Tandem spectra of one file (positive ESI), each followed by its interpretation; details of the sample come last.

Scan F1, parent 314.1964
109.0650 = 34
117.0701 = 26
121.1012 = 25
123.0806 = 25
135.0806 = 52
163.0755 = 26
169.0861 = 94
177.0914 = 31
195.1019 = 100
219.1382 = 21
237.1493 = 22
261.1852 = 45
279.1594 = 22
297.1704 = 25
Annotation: Likely formula C16H24O5 ([M+NH4]+, ion C16H28NO5+). Retention time: 7.9 min.
Annotated peaks: 109.0650: C7H9O+; 117.0701: C9H9+ loss of C7H19NO5; 135.0806: C9H11O+ loss of C7H17NO4; 163.0755: C10H11O2+ loss of C6H17NO3; 169.0861: C9H13O3+ loss of C7H15NO2; 195.1019: C11H15O3+ loss of C5H13NO2; 219.1382: C14H19O2+ loss of C2H9NO3; 237.1493: C14H21O3+ loss of C2H7NO2; 279.1594: C16H23O4+ loss of H2O + NH3; 297.1704: C16H25O5+ loss of NH3

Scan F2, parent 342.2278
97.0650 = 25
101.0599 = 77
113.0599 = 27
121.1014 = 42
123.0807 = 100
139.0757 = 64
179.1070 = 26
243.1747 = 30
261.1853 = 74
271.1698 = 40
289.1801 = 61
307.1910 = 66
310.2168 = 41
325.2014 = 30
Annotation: Composition C18H32NO5+; not identified further. Retention time: 7.8 min.
Annotated peaks: 97.0650: C6H9O+; 101.0599: C5H9O2+; 113.0599: C6H9O2+; 139.0757: C8H11O2+; 179.1070: C11H15O2+ loss of C7H17NO3; 243.1747: C17H23O+ loss of CH9NO4; 261.1853: C17H25O2+ loss of CH7NO3; 271.1698: C18H23O2+ loss of H9NO3; 289.1801: C18H25O3+ loss of 2 H2O + NH3; 307.1910: C18H27O4+ loss of H2O + NH3; 325.2014: C18H29O5+ loss of NH3

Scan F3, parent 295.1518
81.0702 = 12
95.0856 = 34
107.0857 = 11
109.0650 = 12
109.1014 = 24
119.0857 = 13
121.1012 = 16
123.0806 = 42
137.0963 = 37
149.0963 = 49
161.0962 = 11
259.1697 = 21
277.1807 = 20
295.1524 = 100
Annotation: Likely formula C14H24O5 ([M+Na]+, ion C14H24NaO5+). This ion alone may not settle the call. Retention time: 8.2 min.
Annotated peaks: 81.0702: C6H9+; 95.0856: C7H11+; 107.0857: C8H11+ loss of C6H13NaO5; 109.0650: C7H9O+ loss of C7H15NaO4; 109.1014: C8H13+ loss of C6H11NaO5; 119.0857: C9H11+ loss of C5H13NaO5; 137.0963: C9H13O+ loss of C5H11NaO4; 149.0963: C10H13O+ loss of C4H11NaO4; 161.0962: C11H13O+ loss of C3H11NaO4; 295.1524: C14H24NaO5+ precursor

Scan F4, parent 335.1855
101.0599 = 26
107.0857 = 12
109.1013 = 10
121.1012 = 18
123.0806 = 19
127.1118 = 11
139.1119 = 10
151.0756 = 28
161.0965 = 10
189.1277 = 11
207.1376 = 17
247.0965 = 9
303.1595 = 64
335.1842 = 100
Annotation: Composition C19H27O5+; not identified further. Retention time: 7.7 min.
Annotated peaks: 101.0599: C5H9O2+; 107.0857: C8H11+; 109.1013: C8H13+; 127.1118: C8H15O+; 139.1119: C9H15O+ loss of C10H12O4; 151.0756: C9H11O2+ loss of C10H16O3; 161.0965: C11H13O+ loss of C8H14O4; 189.1277: C13H17O+ loss of C6H10O4; 207.1376: C13H19O2+ loss of C6H8O3; 247.0965: C14H15O4+ loss of C5H12O; 303.1595: C18H23O4+ loss of CH4O; 335.1842: C19H27O5+ precursor

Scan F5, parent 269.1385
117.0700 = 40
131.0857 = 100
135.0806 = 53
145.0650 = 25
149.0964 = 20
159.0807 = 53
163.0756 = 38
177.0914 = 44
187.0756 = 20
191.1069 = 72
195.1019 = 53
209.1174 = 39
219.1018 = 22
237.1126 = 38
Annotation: Composition C14H21O5+; not identified further. Retention time: 8.0 min.
Annotated peaks: 117.0700: C9H9+ loss of C5H12O5; 131.0857: C10H11+ loss of C4H10O5; 135.0806: C9H11O+ loss of C5H10O4; 145.0650: C10H9O+ loss of C4H12O4; 149.0964: C10H13O+ loss of C4H8O4; 159.0807: C11H11O+ loss of C3H10O4; 163.0756: C10H11O2+ loss of C4H10O3; 177.0914: C11H13O2+ loss of C3H8O3; 187.0756: C12H11O2+ loss of C2H10O3; 191.1069: C12H15O2+ loss of C2H6O3; 195.1019: C11H15O3+ loss of C3H6O2; 209.1174: C12H17O3+ loss of C2H4O2; 219.1018: C13H15O3+ loss of CH6O2; 237.1126: C13H17O4+ loss of CH4O

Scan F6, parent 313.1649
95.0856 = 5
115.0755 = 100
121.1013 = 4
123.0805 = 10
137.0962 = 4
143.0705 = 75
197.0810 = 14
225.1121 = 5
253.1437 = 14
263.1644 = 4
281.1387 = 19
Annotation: Likely formula C16H24O6 ([M+H]+, ion C16H25O6+). Retention time: 7.7 min.
Annotated peaks: 95.0856: C7H11+; 115.0755: C6H11O2+ loss of C10H14O4; 137.0962: C9H13O+ loss of C7H12O5; 143.0705: C7H11O3+ loss of C9H14O3; 197.0810: C10H13O4+ loss of C6H12O2; 225.1121: C12H17O4+ loss of C4H8O2; 253.1437: C14H21O4+ loss of C2H4O2; 281.1387: C15H21O5+ loss of CH4O

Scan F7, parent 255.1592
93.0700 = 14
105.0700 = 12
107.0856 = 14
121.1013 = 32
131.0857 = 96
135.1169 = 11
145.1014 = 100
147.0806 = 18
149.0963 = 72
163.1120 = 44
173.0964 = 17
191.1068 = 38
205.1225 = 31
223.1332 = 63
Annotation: Likely formula C14H22O4 ([M+H]+, ion C14H23O4+). Class: Fatty Acyls. Retention time: 8.2 min.
Annotated peaks: 93.0700: C7H9+ loss of C7H14O4; 105.0700: C8H9+ loss of C6H14O4; 107.0856: C8H11+ loss of C6H12O4; 131.0857: C10H11+ loss of C4H12O4; 135.1169: C10H15+ loss of C4H8O4; 145.1014: C11H13+ loss of C3H10O4; 149.0963: C10H13O+ loss of C4H10O3; 163.1120: C11H15O+ loss of C3H8O3; 173.0964: C12H13O+ loss of C2H10O3; 191.1068: C12H15O2+ loss of C2H8O2; 205.1225: C13H17O2+ loss of CH6O2; 223.1332: C13H19O3+ loss of CH4O

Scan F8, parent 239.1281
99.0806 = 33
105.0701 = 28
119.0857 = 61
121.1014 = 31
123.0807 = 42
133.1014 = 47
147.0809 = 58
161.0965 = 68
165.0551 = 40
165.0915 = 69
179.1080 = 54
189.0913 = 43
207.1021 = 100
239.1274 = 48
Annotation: Level 3: related to the [M+H]+ ion of Methyl jasmonate, CCC=CCC1C(=O)CCC1CC(=O)OC, with +O -H2 (+13.9793 Da). Likely C13H18O4, observed as [M+H]+. The link is tentative. Retention time: 7.8 min.
Annotated peaks: 105.0701: C8H9+ loss of C5H10O4; 119.0857: C9H11+ loss of C4H8O4; 147.0809: C10H11O+ loss of C3H8O3; 161.0965: C11H13O+ loss of C2H6O3; 165.0551: C9H9O3+ loss of C4H10O; 165.0915: C10H13O2+ loss of C3H6O2; 189.0913: C12H13O2+ loss of CH6O2; 207.1021: C12H15O3+ loss of CH4O; 239.1274: C13H19O4+ precursor

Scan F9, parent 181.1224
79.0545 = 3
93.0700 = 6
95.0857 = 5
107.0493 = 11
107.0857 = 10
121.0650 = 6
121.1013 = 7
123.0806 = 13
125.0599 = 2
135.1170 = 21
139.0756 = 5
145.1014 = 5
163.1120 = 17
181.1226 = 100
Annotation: Neutral formula C11H16O2 ([M+H]+); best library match Dihydroactinidiolide, SMILES CC1(C)CCCC2(C)OC(=O)C=C12. Retention time: 7.8 min.
Annotated peaks: 79.0545: C6H7+ loss of C5H10O2; 93.0700: C7H9+ loss of C4H8O2; 95.0857: C7H11+ loss of C4H6O2; 107.0493: C7H7O+ loss of C4H10O; 107.0857: C8H11+ loss of C3H6O2; 121.0650: C8H9O+ loss of C3H8O; 125.0599: C7H9O2+ loss of C4H8; 135.1170: C10H15+ loss of CH2O2; 139.0756: C8H11O2+ loss of C3H6; 145.1014: C11H13+ loss of 2 H2O; 163.1120: C11H15O+ loss of H2O; 181.1226: C11H17O2+ precursor

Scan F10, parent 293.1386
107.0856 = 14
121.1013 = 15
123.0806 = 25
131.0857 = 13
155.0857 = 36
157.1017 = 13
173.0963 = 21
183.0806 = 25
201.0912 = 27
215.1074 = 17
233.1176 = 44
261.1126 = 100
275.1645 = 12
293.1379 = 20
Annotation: Composition C16H21O5+; not identified further. Retention time: 8.0 min.
Annotated peaks: 107.0856: C8H11+ loss of C8H10O5; 131.0857: C10H11+ loss of C6H10O5; 155.0857: C12H11+ loss of C4H10O5; 157.1017: C12H13+ loss of C4H8O5; 173.0963: C12H13O+ loss of C4H8O4; 183.0806: C13H11O+ loss of C3H10O4; 201.0912: C13H13O2+ loss of C3H8O3; 215.1074: C14H15O2+ loss of C2H6O3; 233.1176: C14H17O3+ loss of C2H4O2; 261.1126: C15H17O4+ loss of CH4O; 293.1379: C16H21O5+ precursor

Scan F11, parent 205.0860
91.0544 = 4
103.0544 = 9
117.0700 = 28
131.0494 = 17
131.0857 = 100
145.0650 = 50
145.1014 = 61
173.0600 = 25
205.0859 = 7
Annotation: Composition C12H13O3+; not identified further. Retention time: 8.0 min.
Annotated peaks: 91.0544: C7H7+ loss of C5H6O3; 103.0544: C8H7+ loss of C4H6O3; 117.0700: C9H9+ loss of C3H4O3; 131.0494: C9H7O+ loss of C3H6O2; 131.0857: C10H11+ loss of C2H2O3; 145.0650: C10H9O+ loss of C2H4O2; 173.0600: C11H9O2+ loss of CH4O; 205.0859: C12H13O3+ precursor

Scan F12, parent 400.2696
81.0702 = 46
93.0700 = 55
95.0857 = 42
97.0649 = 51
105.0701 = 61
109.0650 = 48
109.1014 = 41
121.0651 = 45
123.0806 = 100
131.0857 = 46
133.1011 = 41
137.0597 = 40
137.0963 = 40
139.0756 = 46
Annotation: Composition C21H38NO6+; not identified further. Retention time: 7.8 min.
Annotated peaks: 81.0702: C6H9+; 93.0700: C7H9+; 95.0857: C7H11+; 97.0649: C6H9O+; 105.0701: C8H9+; 109.0650: C7H9O+; 109.1014: C8H13+; 121.0651: C8H9O+; 131.0857: C10H11+; 137.0597: C8H9O2+; 137.0963: C9H13O+; 139.0756: C8H11O2+

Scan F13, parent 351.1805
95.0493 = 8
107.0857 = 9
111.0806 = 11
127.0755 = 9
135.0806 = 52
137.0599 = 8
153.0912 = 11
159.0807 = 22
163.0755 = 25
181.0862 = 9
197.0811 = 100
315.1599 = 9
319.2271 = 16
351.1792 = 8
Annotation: Likely formula C19H26O6 ([M+H]+, ion C19H27O6+). Retention time: 8.2 min.
Annotated peaks: 95.0493: C6H7O+; 107.0857: C8H11+; 111.0806: C7H11O+; 127.0755: C7H11O2+; 135.0806: C9H11O+; 137.0599: C8H9O2+; 153.0912: C9H13O2+ loss of C10H14O4; 159.0807: C11H11O+ loss of C8H16O5; 163.0755: C10H11O2+ loss of C9H16O4; 181.0862: C10H13O3+ loss of C9H14O3; 197.0811: C10H13O4+ loss of C9H14O2; 315.1599: C19H23O4+ loss of 2 H2O; 351.1792: C19H27O6+ precursor

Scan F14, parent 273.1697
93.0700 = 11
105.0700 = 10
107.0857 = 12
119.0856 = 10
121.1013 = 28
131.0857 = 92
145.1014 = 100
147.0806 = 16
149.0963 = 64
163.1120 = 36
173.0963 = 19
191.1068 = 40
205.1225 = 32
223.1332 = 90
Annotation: Likely formula C14H24O5 ([M+H]+, ion C14H25O5+). Retention time: 8.2 min.
Annotated peaks: 93.0700: C7H9+ loss of C7H16O5; 105.0700: C8H9+ loss of C6H16O5; 107.0857: C8H11+ loss of C6H14O5; 119.0856: C9H11+ loss of C5H14O5; 131.0857: C10H11+ loss of C4H14O5; 145.1014: C11H13+ loss of C3H12O5; 147.0806: C10H11O+ loss of C4H14O4; 149.0963: C10H13O+ loss of C4H12O4; 163.1120: C11H15O+ loss of C3H10O4; 173.0963: C12H13O+ loss of C2H12O4; 191.1068: C12H15O2+ loss of C2H10O3; 205.1225: C13H17O2+ loss of CH8O3; 223.1332: C13H19O3+ loss of CH6O2

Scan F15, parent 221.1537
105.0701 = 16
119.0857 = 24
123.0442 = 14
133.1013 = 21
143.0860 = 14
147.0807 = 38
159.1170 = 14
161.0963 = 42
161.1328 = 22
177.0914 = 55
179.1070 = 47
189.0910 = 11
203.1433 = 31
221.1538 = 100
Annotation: Composition C14H21O2+; not identified further. Retention time: 8.1 min.
Annotated peaks: 105.0701: C8H9+ loss of C6H12O2; 119.0857: C9H11+ loss of C5H10O2; 123.0442: C7H7O2+ loss of C7H14; 143.0860: C11H11+ loss of C3H10O2; 147.0807: C10H11O+ loss of C4H10O; 159.1170: C12H15+ loss of C2H6O2; 161.0963: C11H13O+ loss of C3H8O; 161.1328: C12H17+ loss of C2H4O2; 177.0914: C11H13O2+ loss of C3H8; 179.1070: C11H15O2+ loss of C3H6; 203.1433: C14H19O+ loss of H2O; 221.1538: C14H21O2+ precursor

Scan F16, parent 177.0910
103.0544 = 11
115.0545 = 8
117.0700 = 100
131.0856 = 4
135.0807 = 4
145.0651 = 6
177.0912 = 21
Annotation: Composition C11H13O2+; not identified further. Retention time: 8.0 min.
Annotated peaks: 103.0544: C8H7+ loss of C3H6O2; 115.0545: C9H7+ loss of C2H6O2; 117.0700: C9H9+ loss of C2H4O2; 131.0856: C10H11+ loss of CH2O2; 135.0807: C9H11O+ loss of C2H2O; 145.0651: C10H9O+ loss of CH4O; 177.0912: C11H13O2+ precursor

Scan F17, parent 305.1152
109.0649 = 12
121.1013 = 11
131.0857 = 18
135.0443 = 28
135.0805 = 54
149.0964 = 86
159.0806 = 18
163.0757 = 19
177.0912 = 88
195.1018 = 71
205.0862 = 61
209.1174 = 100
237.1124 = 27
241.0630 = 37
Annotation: Composition C15H22KO4+; not identified further. This ion alone may not settle the call. Retention time: 7.7 min.
Annotated peaks: 109.0649: C7H9O+ loss of C8H13KO3; 131.0857: C10H11+ loss of C5H11KO4; 135.0443: C8H7O2+ loss of C7H15KO2; 135.0805: C9H11O+ loss of C6H11KO3; 149.0964: C10H13O+ loss of C5H9KO3; 159.0806: C11H11O+ loss of C4H11KO3; 163.0757: C10H11O2+ loss of C5H11KO2; 177.0912: C11H13O2+ loss of C4H9KO2; 195.1018: C11H15O3+ loss of C4H7KO; 205.0862: C12H13O3+ loss of C3H9KO; 209.1174: C12H17O3+ loss of C3H5KO; 237.1124: C13H17O4+ loss of C2H5K; 241.0630: C13H14KO2+ loss of C2H8O2

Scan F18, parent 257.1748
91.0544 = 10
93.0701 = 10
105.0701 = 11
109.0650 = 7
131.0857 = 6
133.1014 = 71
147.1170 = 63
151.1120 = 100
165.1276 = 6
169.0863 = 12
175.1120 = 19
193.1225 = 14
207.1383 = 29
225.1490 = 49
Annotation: Likely formula C14H24O4 ([M+H]+, ion C14H25O4+). Retention time: 7.9 min.
Annotated peaks: 91.0544: C7H7+ loss of C7H18O4; 93.0701: C7H9+ loss of C7H16O4; 105.0701: C8H9+ loss of C6H16O4; 109.0650: C7H9O+ loss of C7H16O3; 131.0857: C10H11+ loss of C4H14O4; 147.1170: C11H15+ loss of C3H10O4; 151.1120: C10H15O+ loss of C4H10O3; 165.1276: C11H17O+ loss of C3H8O3; 169.0863: C9H13O3+ loss of C5H12O; 175.1120: C12H15O+ loss of C2H10O3; 193.1225: C12H17O2+ loss of C2H8O2; 207.1383: C13H19O2+ loss of CH6O2; 225.1490: C13H21O3+ loss of CH4O

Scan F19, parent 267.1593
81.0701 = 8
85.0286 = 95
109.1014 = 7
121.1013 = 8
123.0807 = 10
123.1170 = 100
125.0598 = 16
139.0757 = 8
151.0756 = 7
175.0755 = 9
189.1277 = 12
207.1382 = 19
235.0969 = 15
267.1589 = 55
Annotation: Composition C15H23O4+; not identified further. Retention time: 7.9 min.
Annotated peaks: 81.0701: C6H9+ loss of C9H14O4; 85.0286: C4H5O2+ loss of C11H18O2; 109.1014: C8H13+ loss of C7H10O4; 123.1170: C9H15+ loss of C6H8O4; 125.0598: C7H9O2+ loss of C8H14O2; 139.0757: C8H11O2+ loss of C7H12O2; 151.0756: C9H11O2+ loss of C6H12O2; 189.1277: C13H17O+ loss of C2H6O3; 207.1382: C13H19O2+ loss of C2H4O2; 267.1589: C15H23O4+ precursor

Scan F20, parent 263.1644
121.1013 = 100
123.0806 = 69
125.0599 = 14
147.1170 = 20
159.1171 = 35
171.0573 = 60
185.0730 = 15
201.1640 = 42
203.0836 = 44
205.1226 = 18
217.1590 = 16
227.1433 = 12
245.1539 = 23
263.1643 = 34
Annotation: Composition C16H23O3+; not identified further. Retention time: 8.0 min.
Annotated peaks: 125.0599: C7H9O2+ loss of C9H14O; 147.1170: C11H15+ loss of C5H8O3; 159.1171: C12H15+ loss of C4H8O3; 201.1640: C15H21+ loss of CH2O3; 205.1226: C13H17O2+ loss of C3H6O; 217.1590: C15H21O+ loss of CH2O2; 227.1433: C16H19O+ loss of 2 H2O; 245.1539: C16H21O2+ loss of H2O; 263.1643: C16H23O3+ precursor

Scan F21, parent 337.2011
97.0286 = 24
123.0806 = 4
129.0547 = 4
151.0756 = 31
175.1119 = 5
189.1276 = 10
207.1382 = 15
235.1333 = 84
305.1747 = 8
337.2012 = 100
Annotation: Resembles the [M+H-H2O]+ spectrum of 1-[4,5-bis(hydroxymethyl)-3-methoxy-2-methylphenoxy]-3-methylbutane-2,3-diol (COc1c(C)c(OCC(O)C(C)(C)O)cc(CO)c1CO, m/z 283.1540); the precursor differs by +C4H6. Ion formula C19H29O5+. Treat the relationship as a lead only. Retention time: 7.8 min.
Annotated peaks: 151.0756: C9H11O2+ loss of C10H18O3; 175.1119: C12H15O+ loss of C7H14O4; 189.1276: C13H17O+ loss of C6H12O4; 207.1382: C13H19O2+ loss of C6H10O3; 235.1333: C14H19O3+ loss of C5H10O2; 337.2012: C19H29O5+ precursor

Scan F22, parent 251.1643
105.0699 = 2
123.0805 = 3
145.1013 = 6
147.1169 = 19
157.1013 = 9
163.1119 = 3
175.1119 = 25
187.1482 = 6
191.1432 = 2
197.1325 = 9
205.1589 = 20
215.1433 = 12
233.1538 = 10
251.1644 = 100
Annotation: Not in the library, but it fragments like parthenolide (C=C1C(=O)OC2C1CCC(C)=CCCC1(C)OC21) offset by +2.0157 = +H2. So [M+H]+ of C15H22O3. Treat the relationship as a lead only. Retention time: 8.2 min.
Annotated peaks: 105.0699: C8H9+ loss of C7H14O3; 145.1013: C11H13+ loss of C4H10O3; 147.1169: C11H15+ loss of C4H8O3; 157.1013: C12H13+ loss of C3H10O3; 163.1119: C11H15O+ loss of C4H8O2; 175.1119: C12H15O+ loss of C3H8O2; 187.1482: C14H19+ loss of CH2O2 + H2O; 191.1432: C13H19O+ loss of C2H4O2; 197.1325: C15H17+ loss of 3 H2O; 205.1589: C14H21O+ loss of CH2O2; 215.1433: C15H19O+ loss of 2 H2O; 233.1538: C15H21O2+ loss of H2O; 251.1644: C15H23O3+ precursor

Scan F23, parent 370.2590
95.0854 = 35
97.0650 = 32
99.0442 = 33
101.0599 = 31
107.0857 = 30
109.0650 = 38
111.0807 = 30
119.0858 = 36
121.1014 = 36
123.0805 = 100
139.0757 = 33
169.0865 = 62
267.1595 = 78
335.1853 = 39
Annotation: Likely formula C20H32O5 ([M+NH4]+, ion C20H36NO5+). Retention time: 8.2 min.
Annotated peaks: 95.0854: C7H11+; 97.0650: C6H9O+; 99.0442: C5H7O2+; 101.0599: C5H9O2+; 107.0857: C8H11+; 109.0650: C7H9O+; 111.0807: C7H11O+; 119.0858: C9H11+; 139.0757: C8H11O2+; 169.0865: C9H13O3+; 267.1595: C15H23O4+ loss of C5H13NO

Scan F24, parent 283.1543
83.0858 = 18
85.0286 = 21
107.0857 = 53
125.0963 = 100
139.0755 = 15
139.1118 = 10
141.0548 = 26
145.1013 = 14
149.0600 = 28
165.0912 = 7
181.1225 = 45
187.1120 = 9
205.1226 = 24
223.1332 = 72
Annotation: Composition C15H23O5+; not identified further. Retention time: 7.8 min.
Annotated peaks: 83.0858: C6H11+; 85.0286: C4H5O2+ loss of C11H18O3; 107.0857: C8H11+ loss of C7H12O5; 125.0963: C8H13O+ loss of C7H10O4; 139.0755: C8H11O2+ loss of C7H12O3; 139.1118: C9H15O+ loss of C6H8O4; 141.0548: C7H9O3+ loss of C8H14O2; 145.1013: C11H13+ loss of C4H10O5; 149.0600: C9H9O2+ loss of C6H14O3; 165.0912: C10H13O2+ loss of C5H10O3; 181.1225: C11H17O2+ loss of C4H6O3; 187.1120: C13H15O+ loss of C2H8O4; 205.1226: C13H17O2+ loss of C2H6O3; 223.1332: C13H19O3+ loss of C2H4O2

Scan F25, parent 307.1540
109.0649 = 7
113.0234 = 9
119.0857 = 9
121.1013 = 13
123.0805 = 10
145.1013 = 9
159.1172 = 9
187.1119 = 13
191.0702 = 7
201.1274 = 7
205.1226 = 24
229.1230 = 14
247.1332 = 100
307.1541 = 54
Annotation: Composition C17H23O5+; not identified further. Retention time: 8.1 min.
Annotated peaks: 109.0649: C7H9O+ loss of C10H14O4; 113.0234: C5H5O3+ loss of C12H18O2; 119.0857: C9H11+ loss of C8H12O5; 145.1013: C11H13+ loss of C6H10O5; 159.1172: C12H15+ loss of C5H8O5; 187.1119: C13H15O+ loss of C4H8O4; 191.0702: C11H11O3+ loss of C6H12O2; 201.1274: C14H17O+ loss of C3H6O4; 205.1226: C13H17O2+ loss of C4H6O3; 229.1230: C15H17O2+ loss of C2H6O3; 247.1332: C15H19O3+ loss of C2H4O2; 307.1541: C17H23O5+ precursor

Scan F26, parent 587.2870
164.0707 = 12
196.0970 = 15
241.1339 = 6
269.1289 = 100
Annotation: Composition C33H39N4O6+; not identified further. Class: Tetrapyrroles and derivatives. Retention time: 7.9 min.
Annotated peaks: 164.0707: C9H10NO2+; 196.0970: C10H14NO3+; 241.1339: C15H17N2O+; 269.1289: C16H17N2O2+

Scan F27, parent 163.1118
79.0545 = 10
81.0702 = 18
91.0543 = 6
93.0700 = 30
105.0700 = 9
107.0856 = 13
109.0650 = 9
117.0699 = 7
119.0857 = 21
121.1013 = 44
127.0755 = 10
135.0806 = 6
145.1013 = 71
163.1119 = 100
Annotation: Composition C11H15O+; not identified further. Retention time: 7.7 min.
Annotated peaks: 79.0545: C6H7+ loss of C5H8O; 81.0702: C6H9+ loss of C5H6O; 91.0543: C7H7+ loss of C4H8O; 93.0700: C7H9+ loss of C4H6O; 105.0700: C8H9+ loss of C3H6O; 107.0856: C8H11+ loss of C3H4O; 109.0650: C7H9O+ loss of C4H6; 117.0699: C9H9+ loss of C2H6O; 119.0857: C9H11+ loss of C2H4O; 135.0806: C9H11O+ loss of C2H4; 145.1013: C11H13+ loss of H2O; 163.1119: C11H15O+ precursor

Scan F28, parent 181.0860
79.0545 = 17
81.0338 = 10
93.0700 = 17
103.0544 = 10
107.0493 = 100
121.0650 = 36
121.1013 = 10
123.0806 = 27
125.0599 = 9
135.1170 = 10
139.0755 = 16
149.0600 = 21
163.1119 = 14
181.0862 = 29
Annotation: Composition C10H13O3+; not identified further. Retention time: 7.8 min.
Annotated peaks: 79.0545: C6H7+ loss of C4H6O3; 81.0338: C5H5O+ loss of C5H8O2; 93.0700: C7H9+ loss of C3H4O3; 103.0544: C8H7+ loss of C2H6O3; 107.0493: C7H7O+ loss of C3H6O2; 121.0650: C8H9O+ loss of C2H4O2; 125.0599: C7H9O2+ loss of C3H4O; 139.0755: C8H11O2+ loss of C2H2O; 149.0600: C9H9O2+ loss of CH4O; 181.0862: C10H13O3+ precursor

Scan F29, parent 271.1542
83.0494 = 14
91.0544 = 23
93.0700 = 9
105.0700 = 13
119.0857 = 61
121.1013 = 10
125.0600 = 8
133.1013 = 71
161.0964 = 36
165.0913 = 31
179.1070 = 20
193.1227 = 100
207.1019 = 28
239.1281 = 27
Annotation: Composition C14H23O5+; not identified further. Retention time: 7.9 min.
Annotated peaks: 83.0494: C5H7O+ loss of C9H16O4; 91.0544: C7H7+ loss of C7H16O5; 93.0700: C7H9+ loss of C7H14O5; 105.0700: C8H9+ loss of C6H14O5; 119.0857: C9H11+ loss of C5H12O5; 125.0600: C7H9O2+ loss of C7H14O3; 161.0964: C11H13O+ loss of C3H10O4; 165.0913: C10H13O2+ loss of C4H10O3; 179.1070: C11H15O2+ loss of C3H8O3; 193.1227: C12H17O2+ loss of C2H6O3; 207.1019: C12H15O3+ loss of C2H8O2; 239.1281: C13H19O4+ loss of CH4O

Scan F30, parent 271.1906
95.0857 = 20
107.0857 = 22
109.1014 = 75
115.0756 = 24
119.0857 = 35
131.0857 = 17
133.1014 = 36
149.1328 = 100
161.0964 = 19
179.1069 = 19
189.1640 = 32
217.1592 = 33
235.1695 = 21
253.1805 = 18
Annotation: Composition C15H27O4+; not identified further. Retention time: 7.7 min.
Annotated peaks: 95.0857: C7H11+ loss of C8H16O4; 107.0857: C8H11+ loss of C7H16O4; 109.1014: C8H13+ loss of C7H14O4; 115.0756: C6H11O2+ loss of C9H16O2; 119.0857: C9H11+ loss of C6H16O4; 131.0857: C10H11+ loss of C5H16O4; 149.1328: C11H17+ loss of C4H10O4; 189.1640: C14H21+ loss of CH6O4; 217.1592: C15H21O+ loss of 3 H2O; 235.1695: C15H23O2+ loss of 2 H2O; 253.1805: C15H25O3+ loss of H2O

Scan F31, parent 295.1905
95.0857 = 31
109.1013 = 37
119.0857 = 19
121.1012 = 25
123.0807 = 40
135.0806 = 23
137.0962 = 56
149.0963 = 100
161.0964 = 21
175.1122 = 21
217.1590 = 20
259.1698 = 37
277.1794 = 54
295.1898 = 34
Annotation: Likely formula C17H26O4 ([M+H]+, ion C17H27O4+). Retention time: 8.1 min.
Annotated peaks: 95.0857: C7H11+; 109.1013: C8H13+ loss of C9H14O4; 119.0857: C9H11+ loss of C8H16O4; 135.0806: C9H11O+ loss of C8H16O3; 137.0962: C9H13O+ loss of C8H14O3; 149.0963: C10H13O+ loss of C7H14O3; 161.0964: C11H13O+ loss of C6H14O3; 175.1122: C12H15O+ loss of C5H12O3; 217.1590: C15H21O+ loss of C2H6O3; 259.1698: C17H23O2+ loss of 2 H2O; 277.1794: C17H25O3+ loss of H2O; 295.1898: C17H27O4+ precursor

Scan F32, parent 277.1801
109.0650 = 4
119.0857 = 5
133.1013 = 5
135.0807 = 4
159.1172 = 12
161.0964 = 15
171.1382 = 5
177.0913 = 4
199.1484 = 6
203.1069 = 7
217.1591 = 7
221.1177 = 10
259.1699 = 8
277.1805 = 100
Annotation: Composition C17H25O3+; not identified further. Retention time: 7.8 min.
Annotated peaks: 109.0650: C7H9O+ loss of C10H16O2; 119.0857: C9H11+ loss of C8H14O3; 135.0807: C9H11O+ loss of C8H14O2; 159.1172: C12H15+ loss of C5H10O3; 161.0964: C11H13O+ loss of C6H12O2; 171.1382: C10H19O2+ loss of C7H6O; 177.0913: C11H13O2+ loss of C6H12O; 199.1484: C15H19+ loss of C2H6O3; 203.1069: C13H15O2+ loss of C4H10O; 217.1591: C15H21O+ loss of C2H4O2; 221.1177: C13H17O3+ loss of C4H8; 259.1699: C17H23O2+ loss of H2O; 277.1805: C17H25O3+ precursor

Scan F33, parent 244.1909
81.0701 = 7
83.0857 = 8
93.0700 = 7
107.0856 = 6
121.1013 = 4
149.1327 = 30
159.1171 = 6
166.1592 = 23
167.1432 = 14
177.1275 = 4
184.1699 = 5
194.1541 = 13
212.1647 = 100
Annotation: Likely formula C13H25NO3 ([M+H]+, ion C13H26NO3+). Retention time: 8.1 min.
Annotated peaks: 81.0701: C6H9+ loss of C7H17NO3; 83.0857: C6H11+ loss of C7H15NO3; 93.0700: C7H9+ loss of C6H17NO3; 107.0856: C8H11+ loss of C5H15NO3; 149.1327: C11H17+ loss of C2H9NO3; 159.1171: C12H15+ loss of CH11NO3; 166.1592: C11H20N+ loss of C2H6O3; 167.1432: C11H19O+ loss of C2H7NO2; 177.1275: C12H17O+ loss of CH9NO2; 184.1699: C11H22NO+ loss of C2H4O2; 194.1541: C12H20NO+ loss of CH6O2; 212.1647: C12H22NO2+ loss of CH4O

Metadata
Sample origin: Pseudo-nitzschia cuspidata
Instrument: Q Exactive
Treatment: jasmonic acid
Method: Q Exactive
Study: 220420 PcuspJA EnvMetabOrbi
Tags: Ocean
